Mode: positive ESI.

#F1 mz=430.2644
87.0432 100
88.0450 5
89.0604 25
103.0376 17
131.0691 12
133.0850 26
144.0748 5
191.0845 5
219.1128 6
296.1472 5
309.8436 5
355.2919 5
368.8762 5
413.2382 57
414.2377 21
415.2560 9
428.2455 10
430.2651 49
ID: Ion C18H40NO10+, likely [M+NH4]+ of C18H36O10; structure open. Confidence 0.94. Observed at 2.9 min.
Possible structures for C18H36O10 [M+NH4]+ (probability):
CC(=O)OCCOCCOCCOCCOCCOCCOCCOCCO (in silico): 20%
not listed: 80%
Peaks:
430.2651 C18H40NO10+ precursor
413.2382 C18H37O10+ (NH3 lost)
191.0845 C15H11+
133.0850 C6H13O3+
131.0691 C6H11O3+
89.0604 C4H9O2+
87.0432 C4H7O2+

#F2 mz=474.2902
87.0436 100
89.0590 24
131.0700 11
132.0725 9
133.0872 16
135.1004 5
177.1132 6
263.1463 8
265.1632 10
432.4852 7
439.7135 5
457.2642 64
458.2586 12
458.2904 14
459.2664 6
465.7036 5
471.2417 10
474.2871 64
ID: The ion is C20H44NO11+. This ion alone may not settle the call. Confidence 0.91. Observed at 3.0 min.
Peaks:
474.2871 C20H44NO11+ precursor
458.2586 C19H40NO11+ (CH4 lost)
457.2642 C20H41O11+ (NH3 lost)
265.1632 C12H25O6+
135.1004 C6H15O3+
131.0700 C6H11O3+
89.0590 C4H9O2+
87.0436 C4H7O2+

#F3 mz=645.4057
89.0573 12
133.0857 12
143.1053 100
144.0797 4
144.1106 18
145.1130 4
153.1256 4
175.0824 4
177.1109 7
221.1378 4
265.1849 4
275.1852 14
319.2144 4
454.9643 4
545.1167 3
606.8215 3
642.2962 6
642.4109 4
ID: The ion is C30H61O14+. Confidence 0.97. Observed at 4.4 min.
Peaks:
275.1852 C14H27O5+
221.1378 C10H21O5+
143.1053 C8H15O2+
133.0857 C6H13O3+

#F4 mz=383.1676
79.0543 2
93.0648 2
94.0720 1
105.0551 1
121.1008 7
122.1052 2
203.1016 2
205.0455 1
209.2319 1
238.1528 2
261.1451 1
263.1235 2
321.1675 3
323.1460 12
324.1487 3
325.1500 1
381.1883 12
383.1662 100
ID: Ion C17H28NaO8+, likely [M+Na]+ of C17H28O8; structure open. Likely class: Carboxylic acids and derivatives. Confidence 0.94. Observed at 4.6 min.
Possible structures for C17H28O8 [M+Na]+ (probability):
4,6,8-triacetyloxynonan-2-yl acetate, CC(=O)OC(C)CC(CC(CC(C)OC(C)=O)OC(C)=O)OC(C)=O: 30%
[5-acetyloxy-3,3-bis(2-acetyloxyethyl)pentyl] acetate, CC(=O)OCCC(CCOC(C)=O)(CCOC(C)=O)CCOC(C)=O: 20%
[(2R,3R,4R,5S)-3,4,5-triacetyloxynonan-2-yl] acetate, CCCCC(OC(C)=O)C(OC(C)=O)C(OC(C)=O)C(C)OC(C)=O: 7%
[(2S,3S,4R)-2,3,4-triacetyloxynonyl] acetate, CCCCCC(OC(C)=O)C(OC(C)=O)C(COC(C)=O)OC(C)=O: 4%
not listed: 39%
Peaks:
383.1662 C17H28NaO8+ precursor
323.1460 C15H24NaO6+ (C2H4O2 lost)
321.1675 C16H26NaO5+ (CH2O3 lost)
263.1235 C13H20NaO4+
261.1451 C14H22NaO3+
205.0455 C9H10NaO4+
121.1008 C9H13+
105.0551 C4H9O3+
79.0543 C6H7+

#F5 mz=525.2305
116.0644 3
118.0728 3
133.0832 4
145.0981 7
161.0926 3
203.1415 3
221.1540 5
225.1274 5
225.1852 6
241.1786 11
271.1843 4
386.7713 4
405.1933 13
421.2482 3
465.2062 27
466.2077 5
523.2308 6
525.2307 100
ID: The ion is C24H38NaO11+. Confidence 0.91. Observed at 4.8 min.
Peaks:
525.2307 C24H38NaO11+ precursor
465.2062 C22H34NaO9+ (C2H4O2 lost)
241.1786 C14H25O3+
225.1852 C14H25O2+
225.1274 C16H17O+
221.1540 C14H21O2+
161.0926 C9H14NaO+

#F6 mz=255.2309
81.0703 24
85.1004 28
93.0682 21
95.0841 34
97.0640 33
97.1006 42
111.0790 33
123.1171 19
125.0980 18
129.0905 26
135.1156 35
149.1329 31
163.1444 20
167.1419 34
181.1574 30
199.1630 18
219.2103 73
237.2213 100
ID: The ion is C16H31O2+. Confidence 1.00. Observed at 5.8 min.
Peaks:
237.2213 C16H29O+ (H2O lost)
219.2103 C16H27+ (2 H2O lost)
181.1574 C12H21O+ (C4H10O lost)
167.1419 C11H19O+ (C5H12O lost)
135.1156 C10H15+
129.0905 C7H13O2+
123.1171 C9H15+
97.1006 C7H13+
97.0640 C6H9O+
85.1004 C6H13+
81.0703 C6H9+

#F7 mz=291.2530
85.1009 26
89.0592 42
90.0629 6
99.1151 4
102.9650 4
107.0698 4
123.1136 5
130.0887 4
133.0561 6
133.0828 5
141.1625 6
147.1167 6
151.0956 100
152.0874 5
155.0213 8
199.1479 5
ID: Ion C16H35O4+, likely [M+H]+ of C16H34O4; structure open. Likely class: Organooxygen compounds. Confidence 0.94. Observed at 5.8 min.
Possible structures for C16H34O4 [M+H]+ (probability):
2-[2-(2-decoxyethoxy)ethoxy]ethanol, CCCCCCCCCCOCCOCCOCCO: 30%
2-[2-[2-(8-methylnonoxy)ethoxy]ethoxy]ethanol, CC(C)CCCCCCCOCCOCCOCCO: 16%
2-[2-[2-(7-methylnonoxy)ethoxy]ethoxy]ethanol, CCC(C)CCCCCCOCCOCCOCCO: 6%
2-[2-[2-(3-methylnonoxy)ethoxy]ethoxy]ethanol, CCCCCCC(C)CCOCCOCCOCCO: 6%
not listed: 42%
Peaks:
151.0956 C6H15O4+
147.1167 C11H15+
141.1625 C10H21+
85.1009 C6H13+

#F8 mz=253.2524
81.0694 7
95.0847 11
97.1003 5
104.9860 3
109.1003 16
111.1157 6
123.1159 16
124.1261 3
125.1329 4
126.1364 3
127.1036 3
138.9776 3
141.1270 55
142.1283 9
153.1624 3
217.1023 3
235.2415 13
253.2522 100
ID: The ion is C17H33O+. Confidence 1.00. Observed at 6.6 min.
Peaks:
253.2522 C17H33O+ precursor
235.2415 C17H31+ (H2O lost)
141.1270 C9H17O+
125.1329 C9H17+
123.1159 C9H15+
111.1157 C8H15+
109.1003 C8H13+
97.1003 C7H13+
95.0847 C7H11+
81.0694 C6H9+

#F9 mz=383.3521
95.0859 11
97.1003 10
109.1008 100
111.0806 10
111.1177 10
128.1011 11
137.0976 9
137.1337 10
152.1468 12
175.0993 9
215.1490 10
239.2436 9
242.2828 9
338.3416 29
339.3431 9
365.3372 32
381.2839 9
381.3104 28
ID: The ion is C24H47O3+. Confidence 0.98. Observed at 7.8 min.
Peaks:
111.0806 C7H11O+
109.1008 C8H13+
97.1003 C7H13+
95.0859 C7H11+

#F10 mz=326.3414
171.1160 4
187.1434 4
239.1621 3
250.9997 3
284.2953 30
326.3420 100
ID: The ion is C21H44NO+. Confidence 0.99. Observed at 8.4 min.
Possible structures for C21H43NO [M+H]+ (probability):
N-propan-2-yloctadecanamide, CCCCCCCCCCCCCCCCCC(=O)NC(C)C: 15%
16-methyl-N-propan-2-ylheptadecanamide, CC(C)CCCCCCCCCCCCCCC(=O)NC(C)C: 4%
not listed: 81%
Peaks:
326.3420 C21H44NO+ precursor
284.2953 C18H38NO+ (C3H6 lost)

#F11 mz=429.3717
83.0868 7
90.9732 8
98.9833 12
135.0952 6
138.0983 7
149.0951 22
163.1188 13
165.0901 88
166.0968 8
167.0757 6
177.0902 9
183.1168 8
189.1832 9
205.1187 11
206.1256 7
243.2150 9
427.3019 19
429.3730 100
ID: The ion is C29H49O2+. Confidence 0.97. Observed at 9.1 min.
Peaks:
429.3730 C29H49O2+ precursor
183.1168 C14H15+
177.0902 C11H13O2+
165.0901 C10H13O2+
149.0951 C10H13O+

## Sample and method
Species: Homo sapiens
Mass spectrometer: maXis
Study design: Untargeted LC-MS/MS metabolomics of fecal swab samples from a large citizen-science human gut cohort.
Material: feces
Extract: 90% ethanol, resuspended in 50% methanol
Clinical group: healthy
Dataset: AmericanGut3K dataset
Keywords: Fecal
MassIVE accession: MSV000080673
